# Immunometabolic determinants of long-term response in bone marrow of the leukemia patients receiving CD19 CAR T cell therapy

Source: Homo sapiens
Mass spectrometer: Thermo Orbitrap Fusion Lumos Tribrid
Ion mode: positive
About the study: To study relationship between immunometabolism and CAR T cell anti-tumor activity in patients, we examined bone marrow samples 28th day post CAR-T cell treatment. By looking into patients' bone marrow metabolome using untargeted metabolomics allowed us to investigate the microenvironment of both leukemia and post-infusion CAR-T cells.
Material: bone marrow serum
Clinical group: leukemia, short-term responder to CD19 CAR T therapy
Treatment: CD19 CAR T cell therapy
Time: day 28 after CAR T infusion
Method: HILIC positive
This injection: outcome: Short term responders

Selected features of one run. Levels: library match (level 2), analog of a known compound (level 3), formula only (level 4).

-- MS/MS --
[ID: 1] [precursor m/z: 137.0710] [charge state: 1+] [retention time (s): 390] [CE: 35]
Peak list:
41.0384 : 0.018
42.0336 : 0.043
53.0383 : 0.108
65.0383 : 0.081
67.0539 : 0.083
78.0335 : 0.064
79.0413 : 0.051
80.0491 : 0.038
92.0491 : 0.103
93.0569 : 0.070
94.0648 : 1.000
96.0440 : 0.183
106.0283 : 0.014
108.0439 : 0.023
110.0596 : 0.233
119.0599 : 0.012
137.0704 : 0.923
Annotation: Putatively 1-Methylnicotinamide (C7H9N2O, [M]+): c1ccc(C(N)=O)c[n+]1C. (Pyridines and derivatives).
Annotated peaks: m/z 53.0383 C4H5+ loss of C3H4N2O | m/z 65.0383 C5H5+ loss of C2H4N2O | m/z 67.0539 C5H7+ loss of C2H2N2O | m/z 78.0335 C5H4N+ loss of C2H5NO | m/z 80.0491 C5H6N+ loss of C2H3NO | m/z 92.0491 C6H6N+ loss of CH3NO | m/z 94.0648 C6H8N+ loss of HNCO | m/z 96.0440 C5H6NO+ loss of C2H3N | m/z 106.0283 C6H4NO+ loss of CH5N | m/z 108.0439 C6H6NO+ loss of CH3N | m/z 110.0596 C6H8NO+ loss of HCN | m/z 119.0599 C7H7N2+ loss of H2O | m/z 137.0704 C7H9N2O+ (precursor)

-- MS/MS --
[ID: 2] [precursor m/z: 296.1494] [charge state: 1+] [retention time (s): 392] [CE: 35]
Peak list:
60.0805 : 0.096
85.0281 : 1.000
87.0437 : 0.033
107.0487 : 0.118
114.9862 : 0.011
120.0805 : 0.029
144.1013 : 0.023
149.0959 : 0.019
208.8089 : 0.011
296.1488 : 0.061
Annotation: The ion is C15H22NO5+. Likely class: Fatty Acyls.
Annotated peaks: m/z 60.0805 C3H10N+ | m/z 85.0281 C4H5O2+ | m/z 107.0487 C7H7O+ loss of C8H15NO4 | m/z 296.1488 C15H22NO5+ (precursor)

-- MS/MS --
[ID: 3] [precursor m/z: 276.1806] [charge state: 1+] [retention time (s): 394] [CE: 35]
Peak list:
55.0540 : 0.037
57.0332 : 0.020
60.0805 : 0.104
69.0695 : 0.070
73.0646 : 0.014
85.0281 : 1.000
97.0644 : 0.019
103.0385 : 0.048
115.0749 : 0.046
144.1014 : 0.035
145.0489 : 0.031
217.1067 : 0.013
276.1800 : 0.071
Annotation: Level 3: CAR 6:0;O | C13H25NO5 | [M+H]+.
Annotated peaks: m/z 60.0805 C3H10N+ | m/z 69.0695 C5H9+ | m/z 85.0281 C4H5O2+ loss of C9H21NO3 | m/z 103.0385 C4H7O3+ loss of C9H19NO2 | m/z 115.0749 C6H11O2+ loss of C7H15NO3 | m/z 276.1800 C13H26NO5+ (precursor)

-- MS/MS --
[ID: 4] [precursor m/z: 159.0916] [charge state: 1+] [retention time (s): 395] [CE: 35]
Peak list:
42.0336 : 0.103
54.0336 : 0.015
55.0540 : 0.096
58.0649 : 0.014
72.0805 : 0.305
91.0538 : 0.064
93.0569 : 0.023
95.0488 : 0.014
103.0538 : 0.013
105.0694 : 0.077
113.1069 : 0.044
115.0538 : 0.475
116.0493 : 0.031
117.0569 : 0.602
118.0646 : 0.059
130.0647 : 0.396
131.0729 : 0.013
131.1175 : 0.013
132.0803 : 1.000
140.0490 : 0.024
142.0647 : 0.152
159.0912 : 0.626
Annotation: Ion C10H11N2+, likely [M+H]+ of C10H10N2; structure open.
Annotated peaks: m/z 42.0336 C2H4N+ loss of C8H7N | m/z 55.0540 C4H7+ loss of C6H4N2 | m/z 91.0538 C7H7+ loss of C3H4N2 | m/z 105.0694 C8H9+ loss of C2H2N2 | m/z 115.0538 C9H7+ loss of CH4N2 | m/z 117.0569 C8H7N+• | m/z 118.0646 C8H8N+ loss of C2H3N | m/z 130.0647 C9H8N+ loss of CH3N | m/z 132.0803 C9H10N+ loss of HCN | m/z 142.0647 C10H8N+ loss of NH3 | m/z 159.0912 C10H11N2+ (precursor)
Possible structures for C10H10N2 [M+H]+ (probability): 4-phenyl-1H-pyrrol-3-amine, Nc1c[nH]cc1-c1ccccc1 (21%) | 3-(aziridin-2-yl)-1H-indole, c1ccc2c(C3CN3)c[nH]c2c1 (5%) | something else (74%)

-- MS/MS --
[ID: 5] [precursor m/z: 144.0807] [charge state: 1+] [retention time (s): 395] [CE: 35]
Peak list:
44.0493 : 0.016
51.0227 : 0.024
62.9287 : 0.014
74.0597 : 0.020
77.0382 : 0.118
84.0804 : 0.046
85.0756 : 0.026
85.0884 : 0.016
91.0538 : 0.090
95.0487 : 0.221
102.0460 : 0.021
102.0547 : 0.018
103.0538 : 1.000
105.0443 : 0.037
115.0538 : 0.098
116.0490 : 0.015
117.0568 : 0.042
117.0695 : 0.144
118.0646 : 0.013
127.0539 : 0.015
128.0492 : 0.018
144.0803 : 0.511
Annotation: The ion is C10H10N+. May be an in-source fragment.
Annotated peaks: m/z 77.0382 C6H5+ loss of C4H5N | m/z 91.0538 C7H7+ loss of C3H3N | m/z 103.0538 C8H7+ loss of C2H3N | m/z 115.0538 C9H7+ loss of CH3N | m/z 117.0695 C9H9+ loss of HCN | m/z 144.0803 C10H10N+ (precursor)

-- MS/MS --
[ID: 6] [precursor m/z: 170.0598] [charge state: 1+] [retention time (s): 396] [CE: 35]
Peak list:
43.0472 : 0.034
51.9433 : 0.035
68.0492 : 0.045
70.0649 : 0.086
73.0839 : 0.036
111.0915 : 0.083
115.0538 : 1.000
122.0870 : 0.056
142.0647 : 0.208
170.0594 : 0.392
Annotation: The ion is C11H8NO+.
Annotated peaks: m/z 115.0538 C9H7+ loss of C2HNO | m/z 142.0647 C10H8N+ loss of CO | m/z 170.0594 C11H8NO+ (precursor)
Possible structures for C11H9NO2 [M+H-H2O]+ (probability): Indoleacrylic acid, O=C(O)C=Cc1c[nH]c2ccccc12 (30%) | something else (70%)

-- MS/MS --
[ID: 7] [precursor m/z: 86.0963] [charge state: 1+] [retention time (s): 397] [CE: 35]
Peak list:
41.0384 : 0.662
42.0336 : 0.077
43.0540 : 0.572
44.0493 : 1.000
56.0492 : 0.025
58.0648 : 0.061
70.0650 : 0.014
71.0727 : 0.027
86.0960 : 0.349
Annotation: The ion is C5H12N+. May be an in-source fragment.
Annotated peaks: m/z 41.0384 C3H5+ loss of C2H7N | m/z 42.0336 C2H4N+ loss of C3H8 | m/z 43.0540 C3H7+ loss of C2H5N | m/z 44.0493 C2H6N+ loss of C3H6 | m/z 58.0648 C3H8N+ loss of C2H4 | m/z 86.0960 C5H12N+ (precursor)

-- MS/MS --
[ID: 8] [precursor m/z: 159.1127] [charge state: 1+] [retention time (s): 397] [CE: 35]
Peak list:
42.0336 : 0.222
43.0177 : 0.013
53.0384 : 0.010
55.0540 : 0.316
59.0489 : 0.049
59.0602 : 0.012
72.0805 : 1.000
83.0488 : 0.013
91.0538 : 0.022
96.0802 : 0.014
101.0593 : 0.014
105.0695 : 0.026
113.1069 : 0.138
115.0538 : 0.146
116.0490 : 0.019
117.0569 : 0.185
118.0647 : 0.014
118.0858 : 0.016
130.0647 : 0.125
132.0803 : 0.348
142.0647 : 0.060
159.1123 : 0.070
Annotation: Ion C7H15N2O2+, likely [M+H]+ of C7H14N2O2; structure open. Likely class: Carboxylic acids and derivatives.
Annotated peaks: m/z 42.0336 C2H4N+ loss of C5H11NO2 | m/z 55.0540 C4H7+ loss of C3H8N2O2 | m/z 59.0489 C3H7O+ loss of C4H8N2O | m/z 72.0805 C4H10N+ loss of C3H5NO2 | m/z 113.1069 C6H13N2+ loss of CH2O2 | m/z 159.1123 C7H15N2O2+ (precursor)
Possible structures for C7H14N2O2 [M+H]+ (probability): CC(N)=NC(C(=O)O)C(C)C (in silico) (20%) | something else (80%)

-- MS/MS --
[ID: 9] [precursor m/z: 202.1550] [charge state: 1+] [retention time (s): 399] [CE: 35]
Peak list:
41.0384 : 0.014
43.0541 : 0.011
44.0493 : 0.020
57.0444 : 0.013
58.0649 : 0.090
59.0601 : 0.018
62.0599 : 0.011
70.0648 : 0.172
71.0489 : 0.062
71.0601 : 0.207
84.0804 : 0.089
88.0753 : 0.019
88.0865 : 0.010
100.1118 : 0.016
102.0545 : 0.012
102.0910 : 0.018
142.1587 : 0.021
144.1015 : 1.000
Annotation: Ion C9H20N3O2+, likely [M+H]+ of C9H19N3O2; structure open.
Annotated peaks: m/z 58.0649 C3H8N+ loss of C6H12N2O2 | m/z 70.0648 C4H8N+ loss of C5H12N2O2 | m/z 71.0489 C4H7O+ loss of C5H13N3O | m/z 71.0601 C3H7N2+ loss of C6H13NO2 | m/z 84.0804 C5H10N+ loss of C4H10N2O2 | m/z 144.1015 C7H14NO2+ loss of C2H6N2

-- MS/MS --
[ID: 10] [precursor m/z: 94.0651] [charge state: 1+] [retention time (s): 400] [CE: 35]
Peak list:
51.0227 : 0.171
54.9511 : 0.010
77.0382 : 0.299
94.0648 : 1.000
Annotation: The ion is C6H8N+. Likely class: Benzene and substituted derivatives.
Annotated peaks: m/z 51.0227 C4H3+ loss of C2H5N | m/z 77.0382 C6H5+ loss of NH3 | m/z 94.0648 C6H8N+ (precursor)

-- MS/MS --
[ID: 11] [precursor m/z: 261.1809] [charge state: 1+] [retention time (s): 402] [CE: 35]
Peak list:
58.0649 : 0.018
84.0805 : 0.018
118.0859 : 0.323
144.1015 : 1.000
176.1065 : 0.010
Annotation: The ion is C12H25N2O4+.
Annotated peaks: m/z 118.0859 C5H12NO2+ loss of C7H13NO2 | m/z 144.1015 C7H14NO2+ loss of C5H11NO2

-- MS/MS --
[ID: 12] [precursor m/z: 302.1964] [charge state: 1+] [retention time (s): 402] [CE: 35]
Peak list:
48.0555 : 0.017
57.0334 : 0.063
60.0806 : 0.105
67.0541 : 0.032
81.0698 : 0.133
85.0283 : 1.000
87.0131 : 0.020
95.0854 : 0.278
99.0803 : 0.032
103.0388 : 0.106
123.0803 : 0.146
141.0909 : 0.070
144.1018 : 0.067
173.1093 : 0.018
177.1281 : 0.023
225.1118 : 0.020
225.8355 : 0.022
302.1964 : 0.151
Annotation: Lipid: CAR 8:1;O (C15H27NO5, [M+H]+).
Annotated peaks: m/z 57.0334 C3H5O+ | m/z 60.0806 C3H10N+ | m/z 81.0698 C6H9+ | m/z 85.0283 C4H5O2+ | m/z 95.0854 C7H11+ | m/z 103.0388 C4H7O3+ loss of C11H21NO2 | m/z 123.0803 C8H11O+ loss of C7H17NO4 | m/z 141.0909 C8H13O2+ loss of C7H15NO3 | m/z 144.1018 C7H14NO2+ loss of C8H14O3 | m/z 302.1964 C15H28NO5+ (precursor)

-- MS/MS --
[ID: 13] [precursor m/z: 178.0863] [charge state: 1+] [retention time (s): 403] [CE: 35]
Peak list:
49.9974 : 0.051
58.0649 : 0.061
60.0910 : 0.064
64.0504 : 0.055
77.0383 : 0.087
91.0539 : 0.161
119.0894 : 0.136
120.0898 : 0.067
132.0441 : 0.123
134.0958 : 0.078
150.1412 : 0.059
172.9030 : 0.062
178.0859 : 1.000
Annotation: The ion is C10H12NO2+.
Annotated peaks: m/z 58.0649 C3H8N+ loss of C7H4O2 | m/z 77.0383 C6H5+ loss of C4H7NO2 | m/z 91.0539 C7H7+ loss of C3H5NO2 | m/z 132.0441 C8H6NO+ loss of C2H6O | m/z 134.0958 C9H12N+ loss of CO2 | m/z 178.0859 C10H12NO2+ (precursor)

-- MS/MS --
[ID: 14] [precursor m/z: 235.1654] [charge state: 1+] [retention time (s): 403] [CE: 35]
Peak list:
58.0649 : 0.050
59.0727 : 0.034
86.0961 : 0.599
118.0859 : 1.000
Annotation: The ion is C10H23N2O4+. Likely class: Carboxylic acids and derivatives.
Annotated peaks: m/z 58.0649 C3H8N+ loss of C7H15NO4 | m/z 86.0961 C5H12N+ loss of C5H11NO4 | m/z 118.0859 C5H12NO2+ loss of C5H11NO2

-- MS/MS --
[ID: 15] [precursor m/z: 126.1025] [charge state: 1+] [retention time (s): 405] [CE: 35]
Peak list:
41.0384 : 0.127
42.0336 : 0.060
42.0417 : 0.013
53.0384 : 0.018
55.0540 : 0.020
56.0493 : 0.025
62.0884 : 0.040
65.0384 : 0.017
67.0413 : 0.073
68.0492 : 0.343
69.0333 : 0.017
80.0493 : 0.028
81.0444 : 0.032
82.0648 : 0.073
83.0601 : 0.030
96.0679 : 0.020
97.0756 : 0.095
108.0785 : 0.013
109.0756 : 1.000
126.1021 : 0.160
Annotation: Ion C6H12N3+, likely [M+H]+ of C6H11N3; structure open. Likely class: Organonitrogen compounds.
Annotated peaks: m/z 41.0384 C3H5+ loss of C3H7N3 | m/z 42.0336 C2H4N+ loss of C4H8N2 | m/z 68.0492 C4H6N+ loss of C2H6N2 | m/z 82.0648 C5H8N+ loss of CH4N2 | m/z 97.0756 C5H9N2+ loss of CH3N | m/z 109.0756 C6H9N2+ loss of NH3 | m/z 126.1021 C6H12N3+ (precursor)

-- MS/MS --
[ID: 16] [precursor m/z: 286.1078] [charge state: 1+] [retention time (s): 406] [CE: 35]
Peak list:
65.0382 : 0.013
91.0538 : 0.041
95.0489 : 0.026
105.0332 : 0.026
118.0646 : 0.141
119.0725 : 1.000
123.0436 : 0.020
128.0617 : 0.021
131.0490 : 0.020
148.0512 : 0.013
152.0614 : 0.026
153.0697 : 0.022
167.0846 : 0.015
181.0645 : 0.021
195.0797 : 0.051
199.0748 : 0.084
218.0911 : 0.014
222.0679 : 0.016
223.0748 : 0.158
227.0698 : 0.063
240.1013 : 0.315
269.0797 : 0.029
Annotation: Ion C16H16NO4+, likely [M+H]+ of C16H15NO4; structure open.
Annotated peaks: m/z 91.0538 C7H7+ loss of C9H9NO4 | m/z 118.0646 C8H8N+ loss of C8H8O4 | m/z 119.0725 C8H9N+• | m/z 195.0797 C14H11O+ loss of C2H5NO3 | m/z 199.0748 C13H11O2+ loss of C3H5NO2 | m/z 223.0748 C15H11O2+ loss of CH5NO2 | m/z 227.0698 C14H11O3+ loss of C2H5NO | m/z 240.1013 C15H14NO2+ loss of CH2O2
Possible structures for C16H15NO4 [M+H]+ (probability): NC(Cc1ccc(Oc2ccc(C=O)cc2)cc1)C(=O)O (in silico) (18%) | something else (82%)

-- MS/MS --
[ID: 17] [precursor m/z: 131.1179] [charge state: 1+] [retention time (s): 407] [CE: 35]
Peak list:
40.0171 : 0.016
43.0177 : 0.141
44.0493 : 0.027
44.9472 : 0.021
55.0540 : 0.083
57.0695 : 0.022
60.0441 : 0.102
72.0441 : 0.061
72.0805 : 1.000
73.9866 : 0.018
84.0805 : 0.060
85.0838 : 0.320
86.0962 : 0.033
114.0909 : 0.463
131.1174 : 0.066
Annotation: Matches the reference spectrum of N-acetylputrescine. Formula C6H14N2O, ion [M+H]+, structure CC(O)=NCCCCN. A positional isomer or stereoisomer could give the same spectrum. Compound class: Organic acids and derivatives > Carboximidic acids and derivatives.
Annotated peaks: m/z 43.0177 C2H3O+ loss of C4H12N2 | m/z 55.0540 C4H7+ loss of C2H8N2O | m/z 60.0441 C2H6NO+ loss of C4H9N | m/z 72.0441 C3H6NO+ loss of C3H9N | m/z 72.0805 C4H10N+ from *CCCCN | m/z 114.0909 C6H12NO+ loss of NH3 | m/z 131.1174 C6H15N2O+ (precursor)

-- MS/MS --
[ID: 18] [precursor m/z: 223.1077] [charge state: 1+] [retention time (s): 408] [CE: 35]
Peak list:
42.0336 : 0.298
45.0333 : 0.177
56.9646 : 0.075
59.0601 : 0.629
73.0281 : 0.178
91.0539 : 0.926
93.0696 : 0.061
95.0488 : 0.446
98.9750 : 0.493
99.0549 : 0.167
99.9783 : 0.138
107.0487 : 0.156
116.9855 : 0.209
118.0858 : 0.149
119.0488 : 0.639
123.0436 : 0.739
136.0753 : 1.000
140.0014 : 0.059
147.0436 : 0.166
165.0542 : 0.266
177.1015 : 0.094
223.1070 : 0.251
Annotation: Ion C11H15N2O3+, likely [M+H]+ of C11H14N2O3; structure open. Likely class: Carboxylic acids and derivatives.
Annotated peaks: m/z 42.0336 C2H4N+ loss of C9H11NO3 | m/z 45.0333 C2H5O+ loss of C9H10N2O2 | m/z 59.0601 C2H7N2+ loss of C9H8O3 | m/z 73.0281 C3H5O2+ loss of C8H10N2O | m/z 91.0539 C7H7+ loss of C4H8N2O3 | m/z 93.0696 C7H9+ loss of C4H6N2O3 | m/z 95.0488 C6H7O+ loss of C5H8N2O2 | m/z 99.0549 C4H7N2O+ loss of C7H8O2 | m/z 107.0487 C7H7O+ loss of C4H8N2O2 | m/z 118.0858 C5H12NO2+ loss of C6H3NO | m/z 119.0488 C8H7O+ loss of C3H8N2O2 | m/z 123.0436 C7H7O2+ loss of C4H8N2O | m/z 136.0753 C8H10NO+ loss of C3H5NO2 | m/z 147.0436 C9H7O2+ loss of C2H8N2O | m/z 165.0542 C9H9O3+ loss of C2H6N2 | m/z 177.1015 C10H13N2O+ loss of CH2O2 | m/z 223.1070 C11H15N2O3+ (precursor)
Possible structures for C11H14N2O3 [M+H]+ (probability): CC(N)=NC(Cc1ccc(O)cc1)C(=O)O (in silico) (18%) | something else (82%)

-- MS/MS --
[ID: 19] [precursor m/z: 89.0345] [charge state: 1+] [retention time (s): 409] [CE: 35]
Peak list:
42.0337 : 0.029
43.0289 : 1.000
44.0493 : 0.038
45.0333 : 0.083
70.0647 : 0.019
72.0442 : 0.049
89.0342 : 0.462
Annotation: Ion C2H5N2O2+, likely [M+H]+ of C2H4N2O2; structure open. Likely class: Carboxylic acids and derivatives.

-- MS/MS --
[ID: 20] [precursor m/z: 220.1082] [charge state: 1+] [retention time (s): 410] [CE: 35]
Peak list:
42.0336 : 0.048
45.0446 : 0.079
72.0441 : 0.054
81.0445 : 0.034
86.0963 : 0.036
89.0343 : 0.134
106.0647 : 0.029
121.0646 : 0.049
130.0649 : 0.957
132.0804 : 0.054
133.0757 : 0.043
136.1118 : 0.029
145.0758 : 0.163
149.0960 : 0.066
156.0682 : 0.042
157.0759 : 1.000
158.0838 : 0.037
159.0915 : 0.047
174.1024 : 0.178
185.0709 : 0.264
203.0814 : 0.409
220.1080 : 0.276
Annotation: Ion C11H14N3O2+, likely [M+H]+ of C11H13N3O2; structure open.
Annotated peaks: m/z 42.0336 C2H4N+ loss of C9H10N2O2 | m/z 72.0441 C3H6NO+ loss of C8H8N2O | m/z 89.0343 C2H5N2O2+ loss of C9H9N | m/z 121.0646 C8H9O+ loss of C3H5N3O | m/z 130.0649 C9H8N+ loss of C2H6N2O2 | m/z 132.0804 C9H10N+ loss of C2H4N2O2 | m/z 133.0757 C8H9N2+ loss of C3H5NO2 | m/z 145.0758 C9H9N2+ loss of C2H5NO2 | m/z 149.0960 C10H13O+ loss of CHN3O | m/z 157.0759 C10H9N2+ loss of CH5NO2 | m/z 159.0915 C10H11N2+ loss of CH3NO2 | m/z 174.1024 C10H12N3+ loss of CH2O2 | m/z 185.0709 C11H9N2O+ loss of H2O + NH3 | m/z 203.0814 C11H11N2O2+ loss of NH3 | m/z 220.1080 C11H14N3O2+ (precursor)
